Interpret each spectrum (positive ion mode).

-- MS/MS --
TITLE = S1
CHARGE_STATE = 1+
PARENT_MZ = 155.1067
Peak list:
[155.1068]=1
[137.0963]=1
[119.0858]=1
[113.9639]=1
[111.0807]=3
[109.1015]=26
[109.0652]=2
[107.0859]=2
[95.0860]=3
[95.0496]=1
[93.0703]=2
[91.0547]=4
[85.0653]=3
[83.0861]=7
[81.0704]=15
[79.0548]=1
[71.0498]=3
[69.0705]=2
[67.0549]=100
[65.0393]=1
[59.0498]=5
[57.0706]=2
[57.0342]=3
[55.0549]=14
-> Likely formula C9H14O2 ([M+H]+, ion C9H15O2+). It comes off at 5.0 min.
Peak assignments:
  155.1068 = precursor
  109.1015 = C8H13+ (CH2O2 lost)
  91.0547 = C7H7+ (C2H8O2 lost)
  83.0861 = C6H11+ (C3H4O2 lost)
  81.0704 = C6H9+ (C3H6O2 lost)
  67.0549 = C5H7+ (C4H8O2 lost)
  59.0498 = C3H7O+ (C6H8O lost)
  55.0549 = C4H7+ (C5H8O2 lost)

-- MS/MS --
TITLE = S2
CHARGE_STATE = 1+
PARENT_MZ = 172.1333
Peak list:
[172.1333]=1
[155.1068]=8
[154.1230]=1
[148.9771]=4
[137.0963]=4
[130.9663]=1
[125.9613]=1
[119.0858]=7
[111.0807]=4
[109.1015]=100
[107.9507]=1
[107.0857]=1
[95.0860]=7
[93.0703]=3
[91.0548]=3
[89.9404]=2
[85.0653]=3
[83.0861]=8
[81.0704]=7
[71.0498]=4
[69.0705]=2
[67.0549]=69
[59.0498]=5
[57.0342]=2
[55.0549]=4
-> The ion is C9H18NO2+. It comes off at 5.0 min.
Peak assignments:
  172.1333 = precursor
  155.1068 = C9H15O2+ (NH3 lost)
  137.0963 = C9H13O+ (H2O + NH3 lost)
  119.0858 = C9H11+ (2 H2O + NH3 lost)
  109.1015 = C8H13+ (CH5NO2 lost)
  95.0860 = C7H11+ (C2H7NO2 lost)
  83.0861 = C6H11+ (C3H7NO2 lost)
  81.0704 = C6H9+ (C3H9NO2 lost)
  71.0498 = C4H7O+ (C5H11NO lost)
  67.0549 = C5H7+ (C4H11NO2 lost)
  59.0498 = C3H7O+ (C6H11NO lost)
  55.0549 = C4H7+ (C5H11NO2 lost)

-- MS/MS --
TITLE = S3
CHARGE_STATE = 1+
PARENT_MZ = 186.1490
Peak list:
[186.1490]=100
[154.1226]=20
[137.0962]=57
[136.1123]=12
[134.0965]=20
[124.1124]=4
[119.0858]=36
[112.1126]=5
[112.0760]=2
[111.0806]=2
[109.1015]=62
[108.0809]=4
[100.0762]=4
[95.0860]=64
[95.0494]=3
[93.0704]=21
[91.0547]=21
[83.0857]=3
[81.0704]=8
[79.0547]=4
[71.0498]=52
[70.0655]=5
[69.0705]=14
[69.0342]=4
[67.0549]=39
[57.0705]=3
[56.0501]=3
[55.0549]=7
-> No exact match. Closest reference: gabapentin, NCC1(CC(=O)O)CCCCC1 ([M+H]+ 172.1332), shifted by +14.0157 (+CH2). 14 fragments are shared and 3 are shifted. Formula C10H19NO2, [M+H]+. Treat the relationship as a lead only. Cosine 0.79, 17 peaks. It comes off at 5.0 min.
Peak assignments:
  186.1490 = precursor
  154.1226 = C9H16NO+ (CH4O lost)
  137.0962 = C9H13O+ (CH7NO lost)
  136.1123 = C9H14N+ (CH6O2 lost)
  124.1124 = C8H14N+ (C2H6O2 lost)
  119.0858 = C9H11+ (CH9NO2 lost)
  112.1126 = C7H14N+ (C3H6O2 lost)
  109.1015 = C8H13+ (C2H7NO2 lost)
  95.0860 = C7H11+ (C3H9NO2 lost)
  93.0704 = C7H9+ (C3H11NO2 lost)
  91.0547 = C7H7+ (C3H13NO2 lost)
  83.0857 = C6H11+ (C4H9NO2 lost)
  81.0704 = C6H9+ (C4H11NO2 lost)
  79.0547 = C6H7+ (C4H13NO2 lost)
  71.0498 = C4H7O+ (C6H13NO lost)
  69.0705 = C5H9+ (C5H11NO2 lost)
  69.0342 = C4H5O+ (C6H15NO lost)
  67.0549 = C5H7+ (C5H13NO2 lost)
  55.0549 = C4H7+ (C6H13NO2 lost)

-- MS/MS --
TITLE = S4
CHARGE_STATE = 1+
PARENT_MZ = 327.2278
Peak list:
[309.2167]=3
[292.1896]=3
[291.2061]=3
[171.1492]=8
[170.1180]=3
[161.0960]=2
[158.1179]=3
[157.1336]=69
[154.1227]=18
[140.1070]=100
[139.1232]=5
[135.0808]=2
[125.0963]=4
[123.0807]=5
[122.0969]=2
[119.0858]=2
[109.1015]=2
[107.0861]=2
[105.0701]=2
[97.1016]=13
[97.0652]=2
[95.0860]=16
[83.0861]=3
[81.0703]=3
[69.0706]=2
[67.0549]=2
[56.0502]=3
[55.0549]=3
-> The ion is C17H31N2O4+. It comes off at 5.1 min.
Peak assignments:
  171.1492 = C9H19N2O+ (C8H12O3 lost)
  157.1336 = C8H17N2O+ (C9H14O3 lost)
  154.1227 = C9H16NO+ (C8H15NO3 lost)
  140.1070 = C8H14NO+ (C9H17NO3 lost)
  139.1232 = C8H15N2+ (C9H16O4 lost)
  125.0963 = C8H13O+
  123.0807 = C8H11O+
  97.1016 = C7H13+
  95.0860 = C7H11+

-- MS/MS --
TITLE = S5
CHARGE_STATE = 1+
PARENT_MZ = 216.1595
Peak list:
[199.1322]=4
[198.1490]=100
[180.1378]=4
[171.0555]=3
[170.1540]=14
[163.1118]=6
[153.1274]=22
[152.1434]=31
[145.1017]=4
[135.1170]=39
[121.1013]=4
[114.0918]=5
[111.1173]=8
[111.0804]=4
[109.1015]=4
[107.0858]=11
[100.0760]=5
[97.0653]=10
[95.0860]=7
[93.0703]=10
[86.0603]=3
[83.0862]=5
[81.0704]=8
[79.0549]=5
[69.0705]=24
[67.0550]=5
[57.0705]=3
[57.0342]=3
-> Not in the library, but it fragments like a known compound (CCCC(C)CC(CN)CC(=O)O) offset by +27.9949 = +CO. (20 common, 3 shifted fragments) That gives C11H21NO3 ([M+H]+). Treat the relationship as a lead only. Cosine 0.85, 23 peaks. It comes off at 5.2 min.
Peak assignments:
  198.1490 = C11H20NO2+ (H2O lost)
  180.1378 = C11H18NO+ (2 H2O lost)
  170.1540 = C10H20NO+ (CH2O2 lost)
  163.1118 = C11H15O+ (2 H2O + NH3 lost)
  153.1274 = C10H17O+ (CH5NO2 lost)
  152.1434 = C10H18N+ (CH2O2 + H2O lost)
  135.1170 = C10H15+ (CH7NO3 lost)
  111.1173 = C8H15+ (C3H7NO3 lost)
  111.0804 = C7H11O+ (C4H11NO2 lost)
  109.1015 = C8H13+ (C3H9NO3 lost)
  107.0858 = C8H11+ (C3H11NO3 lost)
  100.0760 = C5H10NO+ (C6H12O2 lost)
  97.0653 = C6H9O+ (C5H13NO2 lost)
  95.0860 = C7H11+ (C4H11NO3 lost)
  93.0703 = C7H9+ (C4H13NO3 lost)
  83.0862 = C6H11+ (C5H11NO3 lost)
  81.0704 = C6H9+ (C5H13NO3 lost)
  79.0549 = C6H7+ (C5H15NO3 lost)
  69.0705 = C5H9+ (C6H13NO3 lost)
  67.0550 = C5H7+ (C6H15NO3 lost)
  57.0705 = C4H9+ (C7H13NO3 lost)
  57.0342 = C3H5O+ (C8H17NO2 lost)

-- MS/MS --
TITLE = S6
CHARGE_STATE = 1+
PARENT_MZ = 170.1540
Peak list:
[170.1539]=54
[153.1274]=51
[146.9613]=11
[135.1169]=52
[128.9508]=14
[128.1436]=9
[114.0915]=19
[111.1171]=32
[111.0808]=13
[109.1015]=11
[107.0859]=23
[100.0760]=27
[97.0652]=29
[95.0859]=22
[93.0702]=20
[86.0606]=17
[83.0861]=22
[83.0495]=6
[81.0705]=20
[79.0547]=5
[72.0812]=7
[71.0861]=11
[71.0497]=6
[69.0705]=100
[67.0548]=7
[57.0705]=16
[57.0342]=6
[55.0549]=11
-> The ion is C10H20NO+. It comes off at 5.2 min.
Peak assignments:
  170.1539 = precursor
  153.1274 = C10H17O+ (NH3 lost)
  135.1169 = C10H15+ (H2O + NH3 lost)
  128.1436 = C8H18N+ (C2H2O lost)
  114.0915 = C6H12NO+ (C4H8 lost)
  111.1171 = C8H15+ (C2H5NO lost)
  111.0808 = C7H11O+ (C3H9N lost)
  109.1015 = C8H13+ (C2H7NO lost)
  107.0859 = C8H11+ (C2H9NO lost)
  100.0760 = C5H10NO+ (C5H10 lost)
  97.0652 = C6H9O+ (C4H11N lost)
  95.0859 = C7H11+ (C3H9NO lost)
  93.0702 = C7H9+ (C3H11NO lost)
  86.0606 = C4H8NO+ (C6H12 lost)
  83.0861 = C6H11+ (C4H9NO lost)
  83.0495 = C5H7O+ (C5H13N lost)
  81.0705 = C6H9+ (C4H11NO lost)
  79.0547 = C6H7+ (C4H13NO lost)
  72.0812 = C4H10N+ (C6H10O lost)
  71.0861 = C5H11+ (C5H9NO lost)
  71.0497 = C4H7O+ (C6H13N lost)
  69.0705 = C5H9+ (C5H11NO lost)
  67.0548 = C5H7+ (C5H13NO lost)
  57.0705 = C4H9+ (C6H11NO lost)
  57.0342 = C3H5O+ (C7H15N lost)
  55.0549 = C4H7+ (C6H13NO lost)

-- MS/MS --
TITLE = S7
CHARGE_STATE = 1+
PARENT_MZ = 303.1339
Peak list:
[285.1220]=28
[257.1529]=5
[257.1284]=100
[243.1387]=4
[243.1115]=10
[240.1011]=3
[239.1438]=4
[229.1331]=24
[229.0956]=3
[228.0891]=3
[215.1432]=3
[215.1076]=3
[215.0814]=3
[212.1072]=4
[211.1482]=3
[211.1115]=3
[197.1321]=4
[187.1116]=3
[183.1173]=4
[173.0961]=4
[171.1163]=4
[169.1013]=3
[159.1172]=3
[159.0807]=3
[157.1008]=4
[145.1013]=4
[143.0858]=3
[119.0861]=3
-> Likely formula C16H18N2O4 ([M+H]+, ion C16H19N2O4+). It comes off at 5.2 min.
Peak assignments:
  257.1284 = C15H17N2O2+ (CH2O2 lost)
  212.1072 = C14H14NO+ (C2H5NO3 lost)
  183.1173 = C14H15+ (C2H4N2O4 lost)
  173.0961 = C12H13O+ (C4H6N2O3 lost)
  157.1008 = C12H13+ (C4H6N2O4 lost)
Candidates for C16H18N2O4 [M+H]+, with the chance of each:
  C=CC1=C(C)C(=CC2=C(C)C(CCC(=O)O)C(=O)N2)NC1=O: 0.10
  C=CC1=C(C)C(=O)NC1=CC1=C(C)C(CCC(=O)O)C(=O)N1: 0.05
  other: 0.85

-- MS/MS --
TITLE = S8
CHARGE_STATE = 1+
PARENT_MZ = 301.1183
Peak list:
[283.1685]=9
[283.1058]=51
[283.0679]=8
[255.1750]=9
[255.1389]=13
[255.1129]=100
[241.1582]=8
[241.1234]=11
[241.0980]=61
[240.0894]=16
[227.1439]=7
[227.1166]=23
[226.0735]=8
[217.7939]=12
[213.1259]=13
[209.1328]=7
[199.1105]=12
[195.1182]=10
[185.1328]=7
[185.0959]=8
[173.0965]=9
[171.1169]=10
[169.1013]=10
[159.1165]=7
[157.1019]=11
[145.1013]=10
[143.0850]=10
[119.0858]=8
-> The ion is C16H17N2O4+. It comes off at 5.4 min.
Peak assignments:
  255.1129 = C15H15N2O2+ (CH2O2 lost)
  241.0980 = C14H13N2O2+ (C2H4O2 lost)
  240.0894 = C14H12N2O2+•
  195.1182 = C15H15+ (CH2N2O4 lost)
  185.1328 = C14H17+ (C2N2O4 lost)
  185.0959 = C13H13O+ (C3H4N2O3 lost)
  173.0965 = C12H13O+ (C4H4N2O3 lost)
  171.1169 = C13H15+ (C3H2N2O4 lost)
  169.1013 = C13H13+ (C3H4N2O4 lost)
  159.1165 = C12H15+ (C4H2N2O4 lost)
  157.1019 = C12H13+ (C4H4N2O4 lost)
  145.1013 = C11H13+ (C5H4N2O4 lost)
  143.0850 = C11H11+ (C5H6N2O4 lost)
  119.0858 = C9H11+ (C7H6N2O4 lost)

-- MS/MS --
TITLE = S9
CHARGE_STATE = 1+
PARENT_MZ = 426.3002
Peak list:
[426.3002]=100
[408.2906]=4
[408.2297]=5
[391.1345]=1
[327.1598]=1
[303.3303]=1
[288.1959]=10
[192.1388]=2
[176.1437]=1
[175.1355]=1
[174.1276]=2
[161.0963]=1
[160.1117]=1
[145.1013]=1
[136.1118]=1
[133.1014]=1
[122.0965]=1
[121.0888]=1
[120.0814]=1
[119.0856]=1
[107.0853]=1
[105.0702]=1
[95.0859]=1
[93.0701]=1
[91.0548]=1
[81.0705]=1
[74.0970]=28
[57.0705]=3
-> The ion is C27H40NO3+. It comes off at 5.4 min.
Peak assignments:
  426.3002 = precursor
  408.2906 = C27H38NO2+ (H2O lost)
  288.1959 = C18H26NO2+ (C9H14O lost)
  192.1388 = C12H18NO+
  174.1276 = C12H16N+
  145.1013 = C11H13+
  93.0701 = C7H9+
  74.0970 = C4H12N+
  57.0705 = C4H9+

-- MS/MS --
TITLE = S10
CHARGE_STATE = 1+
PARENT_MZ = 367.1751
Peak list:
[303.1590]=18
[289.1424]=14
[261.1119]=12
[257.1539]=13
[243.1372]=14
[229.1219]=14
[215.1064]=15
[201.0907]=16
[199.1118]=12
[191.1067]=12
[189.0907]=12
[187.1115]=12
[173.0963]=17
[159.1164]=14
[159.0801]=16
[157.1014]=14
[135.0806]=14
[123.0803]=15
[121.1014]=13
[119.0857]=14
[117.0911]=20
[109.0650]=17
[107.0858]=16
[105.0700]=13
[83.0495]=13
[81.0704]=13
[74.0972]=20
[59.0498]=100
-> Likely formula C19H26O7 ([M+H]+, ion C19H27O7+). It comes off at 5.4 min.
Peak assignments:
  303.1590 = C18H23O4+ (CH2O2 + H2O lost)
  261.1119 = C15H17O4+ (C4H10O3 lost)
  257.1539 = C17H21O2+ (C2H6O5 lost)
  215.1064 = C14H15O2+ (C5H12O5 lost)
  201.0907 = C13H13O2+ (C6H14O5 lost)
  199.1118 = C14H15O+ (C5H12O6 lost)
  191.1067 = C12H15O2+ (C7H12O5 lost)
  189.0907 = C12H13O2+ (C7H14O5 lost)
  187.1115 = C13H15O+ (C6H12O6 lost)
  173.0963 = C12H13O+ (C7H14O6 lost)
  159.1164 = C12H15+
  159.0801 = C11H11O+
  157.1014 = C12H13+
  135.0806 = C9H11O+
  123.0803 = C8H11O+
  121.1014 = C9H13+
  119.0857 = C9H11+
  117.0911 = C6H13O2+
  109.0650 = C7H9O+
  107.0858 = C8H11+
  105.0700 = C8H9+
  83.0495 = C5H7O+
  81.0704 = C6H9+
  59.0498 = C3H7O+

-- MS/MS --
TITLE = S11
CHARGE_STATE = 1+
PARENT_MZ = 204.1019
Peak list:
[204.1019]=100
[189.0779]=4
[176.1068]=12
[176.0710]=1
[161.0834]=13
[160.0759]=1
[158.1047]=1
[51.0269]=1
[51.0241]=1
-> The ion is C12H14NO2+. It comes off at 5.6 min.
Peak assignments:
  204.1019 = precursor
  176.1068 = C11H14NO+ (CO lost)
  176.0710 = C10H10NO2+ (C2H4 lost)
  161.0834 = C10H11NO+•
  160.0759 = C10H10NO+ (C2H4O lost)

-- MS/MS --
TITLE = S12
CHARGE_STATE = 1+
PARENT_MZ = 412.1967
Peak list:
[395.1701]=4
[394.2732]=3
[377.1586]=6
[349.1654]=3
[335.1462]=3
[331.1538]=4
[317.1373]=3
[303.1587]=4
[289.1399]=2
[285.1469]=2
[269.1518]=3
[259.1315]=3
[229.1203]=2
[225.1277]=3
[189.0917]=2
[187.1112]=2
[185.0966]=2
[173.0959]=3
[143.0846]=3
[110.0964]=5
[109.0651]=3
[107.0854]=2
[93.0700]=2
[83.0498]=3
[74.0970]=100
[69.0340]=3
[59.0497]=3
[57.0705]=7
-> The ion is C20H30NO8+. It comes off at 5.6 min.
Peak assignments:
  395.1701 = C20H27O8+ (NH3 lost)
  57.0705 = C4H9+

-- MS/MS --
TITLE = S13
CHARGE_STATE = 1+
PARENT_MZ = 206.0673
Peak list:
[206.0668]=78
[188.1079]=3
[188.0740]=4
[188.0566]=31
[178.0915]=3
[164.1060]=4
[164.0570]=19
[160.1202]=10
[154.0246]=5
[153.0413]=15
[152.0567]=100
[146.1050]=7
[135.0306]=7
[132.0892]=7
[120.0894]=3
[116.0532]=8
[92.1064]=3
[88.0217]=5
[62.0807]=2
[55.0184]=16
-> Likely formula C8H7N5O2 ([M+H]+, ion C8H8N5O2+). Likely class: Imidazopyrimidines. It comes off at 5.9 min.
Peak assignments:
  206.0668 = precursor
  188.0566 = C8H6N5O+ (H2O lost)
  164.0570 = C6H6N5O+ (C2H2O lost)
  153.0413 = C5H5N4O2+ (C3H3N lost)
  152.0567 = C5H6N5O+ (C3H2O lost)
  135.0306 = C5H3N4O+ (C3H5NO lost)
  55.0184 = C3H3O+ (C5H5N5O lost)
Candidates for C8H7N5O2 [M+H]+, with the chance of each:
  N-(6-oxo-1,7-dihydropurin-2-yl)prop-2-enamide, C=CC(=O)Nc1nc2nc[nH]c2c(=O)[nH]1: 0.10
  3-[(6-oxo-1,7-dihydropurin-2-yl)amino]prop-2-enal, O=CC=CNc1nc2nc[nH]c2c(=O)[nH]1: 0.04
  other: 0.86

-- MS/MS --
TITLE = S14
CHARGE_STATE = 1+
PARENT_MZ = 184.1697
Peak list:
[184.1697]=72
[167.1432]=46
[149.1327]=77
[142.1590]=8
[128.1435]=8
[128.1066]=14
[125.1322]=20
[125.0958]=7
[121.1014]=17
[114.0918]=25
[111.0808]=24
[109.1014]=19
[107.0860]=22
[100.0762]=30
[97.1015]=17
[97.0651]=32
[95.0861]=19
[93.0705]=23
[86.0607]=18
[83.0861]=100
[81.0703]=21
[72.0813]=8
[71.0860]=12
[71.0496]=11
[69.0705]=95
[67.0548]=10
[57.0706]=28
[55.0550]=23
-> The ion is C11H22NO+. It comes off at 6.0 min.
Peak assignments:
  184.1697 = precursor
  167.1432 = C11H19O+ (NH3 lost)
  149.1327 = C11H17+ (H2O + NH3 lost)
  142.1590 = C9H20N+ (C2H2O lost)
  128.1435 = C8H18N+ (C3H4O lost)
  128.1066 = C7H14NO+ (C4H8 lost)
  125.1322 = C9H17+ (C2H5NO lost)
  125.0958 = C8H13O+ (C3H9N lost)
  121.1014 = C9H13+ (C2H9NO lost)
  114.0918 = C6H12NO+ (C5H10 lost)
  111.0808 = C7H11O+ (C4H11N lost)
  109.1014 = C8H13+ (C3H9NO lost)
  107.0860 = C8H11+ (C3H11NO lost)
  100.0762 = C5H10NO+ (C6H12 lost)
  97.1015 = C7H13+ (C4H9NO lost)
  97.0651 = C6H9O+ (C5H13N lost)
  95.0861 = C7H11+ (C4H11NO lost)
  93.0705 = C7H9+ (C4H13NO lost)
  86.0607 = C4H8NO+ (C7H14 lost)
  83.0861 = C6H11+ (C5H11NO lost)
  81.0703 = C6H9+ (C5H13NO lost)
  72.0813 = C4H10N+ (C7H12O lost)
  71.0860 = C5H11+ (C6H11NO lost)
  71.0496 = C4H7O+ (C7H15N lost)
  69.0705 = C5H9+ (C6H13NO lost)
  67.0548 = C5H7+ (C6H15NO lost)
  57.0706 = C4H9+ (C7H13NO lost)
  55.0550 = C4H7+ (C7H15NO lost)

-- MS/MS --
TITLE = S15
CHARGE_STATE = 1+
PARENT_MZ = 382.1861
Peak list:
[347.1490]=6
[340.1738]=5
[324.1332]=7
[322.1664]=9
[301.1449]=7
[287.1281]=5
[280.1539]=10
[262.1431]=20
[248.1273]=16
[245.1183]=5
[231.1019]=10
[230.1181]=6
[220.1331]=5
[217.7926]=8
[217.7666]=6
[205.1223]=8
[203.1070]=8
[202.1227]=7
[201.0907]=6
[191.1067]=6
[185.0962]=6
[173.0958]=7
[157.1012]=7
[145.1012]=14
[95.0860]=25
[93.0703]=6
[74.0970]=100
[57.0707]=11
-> The ion is C19H28NO7+. It comes off at 6.1 min.
Peak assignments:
  347.1490 = C19H23O6+ (H2O + NH3 lost)
  322.1664 = C17H24NO5+ (C2H4O2 lost)
  301.1449 = C18H21O4+ (CH7NO3 lost)
  287.1281 = C17H19O4+ (C2H9NO3 lost)
  245.1183 = C15H17O3+ (C4H11NO4 lost)
  231.1019 = C14H15O3+ (C5H13NO4 lost)
  230.1181 = C14H16NO2+ (C5H12O5 lost)
  220.1331 = C13H18NO2+ (C6H10O5 lost)
  205.1223 = C13H17O2+ (C6H11NO5 lost)
  203.1070 = C13H15O2+ (C6H13NO5 lost)
  202.1227 = C13H16NO+ (C6H12O6 lost)
  201.0907 = C13H13O2+ (C6H15NO5 lost)
  191.1067 = C12H15O2+ (C7H13NO5 lost)
  185.0962 = C13H13O+ (C6H15NO6 lost)
  173.0958 = C12H13O+
  157.1012 = C12H13+
  145.1012 = C11H13+
  95.0860 = C7H11+
  93.0703 = C7H9+
  74.0970 = C4H12N+
  57.0707 = C4H9+

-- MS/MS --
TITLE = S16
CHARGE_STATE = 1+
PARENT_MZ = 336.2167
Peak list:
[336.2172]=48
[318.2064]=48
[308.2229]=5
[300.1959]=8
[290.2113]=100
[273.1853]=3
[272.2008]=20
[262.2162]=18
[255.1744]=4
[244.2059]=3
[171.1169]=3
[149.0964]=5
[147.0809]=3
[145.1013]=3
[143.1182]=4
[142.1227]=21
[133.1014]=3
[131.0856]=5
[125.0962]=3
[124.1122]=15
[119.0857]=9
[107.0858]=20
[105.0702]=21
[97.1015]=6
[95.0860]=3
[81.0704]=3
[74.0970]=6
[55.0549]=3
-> The ion is C19H30NO4+. It comes off at 6.1 min.
Peak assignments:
  336.2172 = precursor
  318.2064 = C19H28NO3+ (H2O lost)
  308.2229 = C18H30NO3+ (CO lost)
  300.1959 = C19H26NO2+ (2 H2O lost)
  290.2113 = C18H28NO2+ (CH2O2 lost)
  272.2008 = C18H26NO+ (CH2O2 + H2O lost)
  149.0964 = C10H13O+ (C9H17NO3 lost)
  142.1227 = C8H16NO+ (C11H14O3 lost)
  131.0856 = C10H11+
  124.1122 = C8H14N+
  119.0857 = C9H11+
  107.0858 = C8H11+
  105.0702 = C8H9+
  97.1015 = C7H13+
  74.0970 = C4H12N+

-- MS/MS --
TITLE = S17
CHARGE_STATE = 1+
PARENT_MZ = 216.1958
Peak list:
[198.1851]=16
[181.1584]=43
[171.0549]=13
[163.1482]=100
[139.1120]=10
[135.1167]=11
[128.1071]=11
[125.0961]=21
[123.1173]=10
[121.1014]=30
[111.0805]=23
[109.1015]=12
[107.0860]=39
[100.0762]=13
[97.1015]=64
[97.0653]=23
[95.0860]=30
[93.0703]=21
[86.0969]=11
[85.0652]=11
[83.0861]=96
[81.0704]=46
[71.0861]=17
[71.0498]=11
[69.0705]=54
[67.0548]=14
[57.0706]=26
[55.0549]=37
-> The ion is C12H26NO2+. It comes off at 6.1 min.
Peak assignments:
  198.1851 = C12H24NO+ (H2O lost)
  181.1584 = C12H21O+ (H2O + NH3 lost)
  163.1482 = C12H19+ (2 H2O + NH3 lost)
  139.1120 = C9H15O+ (C3H11NO lost)
  135.1167 = C10H15+ (C2H11NO2 lost)
  128.1071 = C7H14NO+ (C5H12O lost)
  123.1173 = C9H15+ (C3H11NO2 lost)
  121.1014 = C9H13+ (C3H13NO2 lost)
  111.0805 = C7H11O+ (C5H15NO lost)
  109.1015 = C8H13+ (C4H13NO2 lost)
  107.0860 = C8H11+ (C4H15NO2 lost)
  100.0762 = C5H10NO+ (C7H16O lost)
  97.1015 = C7H13+ (C5H13NO2 lost)
  97.0653 = C6H9O+ (C6H17NO lost)
  95.0860 = C7H11+ (C5H15NO2 lost)
  93.0703 = C7H9+ (C5H17NO2 lost)
  86.0969 = C5H12N+ (C7H14O2 lost)
  85.0652 = C5H9O+ (C7H17NO lost)
  83.0861 = C6H11+ (C6H15NO2 lost)
  81.0704 = C6H9+ (C6H17NO2 lost)
  71.0861 = C5H11+ (C7H15NO2 lost)
  71.0498 = C4H7O+ (C8H19NO lost)
  69.0705 = C5H9+ (C7H17NO2 lost)
  67.0548 = C5H7+ (C7H19NO2 lost)
  57.0706 = C4H9+ (C8H17NO2 lost)
  55.0549 = C4H7+ (C8H19NO2 lost)

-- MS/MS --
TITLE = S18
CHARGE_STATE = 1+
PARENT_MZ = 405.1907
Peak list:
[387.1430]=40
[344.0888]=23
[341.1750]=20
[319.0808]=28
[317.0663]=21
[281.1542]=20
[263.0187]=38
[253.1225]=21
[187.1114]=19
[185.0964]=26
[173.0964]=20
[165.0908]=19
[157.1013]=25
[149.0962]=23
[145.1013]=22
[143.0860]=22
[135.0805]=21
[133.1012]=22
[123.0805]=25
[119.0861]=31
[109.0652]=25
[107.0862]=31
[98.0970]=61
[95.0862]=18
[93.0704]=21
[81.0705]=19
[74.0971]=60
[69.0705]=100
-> Likely formula C22H28O7 ([M+H]+, ion C22H29O7+). It comes off at 6.2 min.
Peak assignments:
  341.1750 = C21H25O4+ (CH2O2 + H2O lost)
  281.1542 = C19H21O2+ (C3H8O5 lost)
  263.0187 = C12H7O7+ (C10H22 lost)
  253.1225 = C17H17O2+ (C5H12O5 lost)
  187.1114 = C13H15O+
  185.0964 = C13H13O+
  173.0964 = C12H13O+
  165.0908 = C10H13O2+
  157.1013 = C12H13+
  149.0962 = C10H13O+
  145.1013 = C11H13+
  143.0860 = C11H11+
  135.0805 = C9H11O+
  133.1012 = C10H13+
  123.0805 = C8H11O+
  119.0861 = C9H11+
  109.0652 = C7H9O+
  107.0862 = C8H11+
  95.0862 = C7H11+
  93.0704 = C7H9+
  81.0705 = C6H9+
  69.0705 = C5H9+

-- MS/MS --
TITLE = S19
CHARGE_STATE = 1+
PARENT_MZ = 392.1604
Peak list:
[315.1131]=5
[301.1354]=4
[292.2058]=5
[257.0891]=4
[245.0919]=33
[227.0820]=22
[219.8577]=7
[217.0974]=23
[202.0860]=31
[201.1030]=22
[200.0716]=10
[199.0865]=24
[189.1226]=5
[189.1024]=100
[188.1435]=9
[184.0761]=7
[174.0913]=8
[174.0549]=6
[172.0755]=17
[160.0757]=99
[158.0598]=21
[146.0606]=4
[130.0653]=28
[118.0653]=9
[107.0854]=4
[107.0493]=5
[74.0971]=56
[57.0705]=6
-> Likely formula C22H21N3O4 ([M+H]+, ion C22H22N3O4+). It comes off at 6.2 min.
Peak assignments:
  315.1131 = C20H15N2O2+ (C2H7NO2 lost)
  245.0919 = C13H13N2O3+ (C9H9NO lost)
  227.0820 = C13H11N2O2+ (C9H11NO2 lost)
  217.0974 = C12H13N2O2+ (C10H9NO2 lost)
  202.0860 = C12H12NO2+ (C10H10N2O2 lost)
  201.1030 = C12H13N2O+ (C10H9NO3 lost)
  200.0716 = C12H10NO2+ (C10H12N2O2 lost)
  199.0865 = C12H11N2O+ (C10H11NO3 lost)
  189.1024 = C11H13N2O+
  184.0761 = C12H10NO+
  174.0913 = C11H12NO+
  174.0549 = C10H8NO2+
  172.0755 = C11H10NO+
  160.0757 = C10H10NO+
  158.0598 = C10H8NO+
  146.0606 = C9H8NO+
  130.0653 = C9H8N+
  118.0653 = C8H8N+
  107.0854 = C8H11+
  107.0493 = C7H7O+
  74.0971 = C4H12N+
  57.0705 = C4H9+
Candidates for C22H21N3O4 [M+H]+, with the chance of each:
  N#CCCOc1ccc(C2OC(c3c[nH]c4ccccc34)C(=O)NC2CO)cc1: 0.23
  N#CCCOc1ccc(C(O)C2COC(c3c[nH]c4ccccc34)C(=O)N2)cc1: 0.13
  other: 0.64

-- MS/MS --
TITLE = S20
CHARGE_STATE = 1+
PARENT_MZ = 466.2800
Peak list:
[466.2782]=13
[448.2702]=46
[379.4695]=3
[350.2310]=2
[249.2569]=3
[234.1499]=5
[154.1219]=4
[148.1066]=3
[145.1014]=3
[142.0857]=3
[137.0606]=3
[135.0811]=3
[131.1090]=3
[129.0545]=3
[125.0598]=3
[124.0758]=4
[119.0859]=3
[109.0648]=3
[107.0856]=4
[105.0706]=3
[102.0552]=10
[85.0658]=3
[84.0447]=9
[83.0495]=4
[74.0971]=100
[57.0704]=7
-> Best ion formula, uncertain: C25H40NO7+. It comes off at 6.3 min.
Peak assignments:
  466.2782 = precursor
  448.2702 = C25H38NO6+ (H2O lost)
  234.1499 = C14H20NO2+
  124.0758 = C7H10NO+
  102.0552 = C4H8NO2+
  84.0447 = C4H6NO+
  74.0971 = C4H12N+
  57.0704 = C4H9+

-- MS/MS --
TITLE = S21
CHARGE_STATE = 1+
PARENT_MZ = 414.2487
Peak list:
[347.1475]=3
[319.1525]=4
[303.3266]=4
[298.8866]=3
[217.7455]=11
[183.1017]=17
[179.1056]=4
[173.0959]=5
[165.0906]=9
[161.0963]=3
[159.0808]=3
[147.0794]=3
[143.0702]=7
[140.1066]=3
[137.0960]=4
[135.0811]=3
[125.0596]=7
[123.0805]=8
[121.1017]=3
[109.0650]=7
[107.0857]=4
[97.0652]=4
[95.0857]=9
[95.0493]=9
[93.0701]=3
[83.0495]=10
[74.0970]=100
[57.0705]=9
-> The ion is C21H36NO7+. It comes off at 6.3 min.
Peak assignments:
  183.1017 = C10H15O3+
  173.0959 = C12H13O+
  165.0906 = C10H13O2+
  143.0702 = C7H11O3+
  137.0960 = C9H13O+
  125.0596 = C7H9O2+
  123.0805 = C8H11O+
  109.0650 = C7H9O+
  107.0857 = C8H11+
  97.0652 = C6H9O+
  95.0857 = C7H11+
  95.0493 = C6H7O+
  83.0495 = C5H7O+
  74.0970 = C4H12N+
  57.0705 = C4H9+

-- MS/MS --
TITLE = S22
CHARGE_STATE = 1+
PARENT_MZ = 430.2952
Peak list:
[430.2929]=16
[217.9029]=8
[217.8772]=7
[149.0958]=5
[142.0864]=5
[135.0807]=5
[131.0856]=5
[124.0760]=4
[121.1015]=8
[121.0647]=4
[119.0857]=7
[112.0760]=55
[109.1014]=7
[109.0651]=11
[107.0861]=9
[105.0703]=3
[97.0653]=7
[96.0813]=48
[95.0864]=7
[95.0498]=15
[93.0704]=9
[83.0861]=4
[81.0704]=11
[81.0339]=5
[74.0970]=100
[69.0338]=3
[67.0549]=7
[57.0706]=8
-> The ion is C26H40NO4+. It comes off at 6.5 min.
Peak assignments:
  430.2929 = precursor
  149.0958 = C10H13O+
  142.0864 = C7H12NO2+
  135.0807 = C9H11O+
  131.0856 = C10H11+
  124.0760 = C7H10NO+
  121.1015 = C9H13+
  119.0857 = C9H11+
  112.0760 = C6H10NO+
  109.1014 = C8H13+
  109.0651 = C7H9O+
  107.0861 = C8H11+
  97.0653 = C6H9O+
  96.0813 = C6H10N+
  95.0864 = C7H11+
  95.0498 = C6H7O+
  93.0704 = C7H9+
  81.0704 = C6H9+
  81.0339 = C5H5O+
  74.0970 = C4H12N+
  67.0549 = C5H7+
  57.0706 = C4H9+

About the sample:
Source given for the study: environmental samples
Instrument: Q Exactive HF
Preparation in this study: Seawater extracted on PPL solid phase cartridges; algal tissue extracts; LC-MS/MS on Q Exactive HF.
Sample metadata: material: seawater dissolved organic matter; extract: PPL solid phase extraction; water position: Mid_water; setting: kelp forest site 2
Title: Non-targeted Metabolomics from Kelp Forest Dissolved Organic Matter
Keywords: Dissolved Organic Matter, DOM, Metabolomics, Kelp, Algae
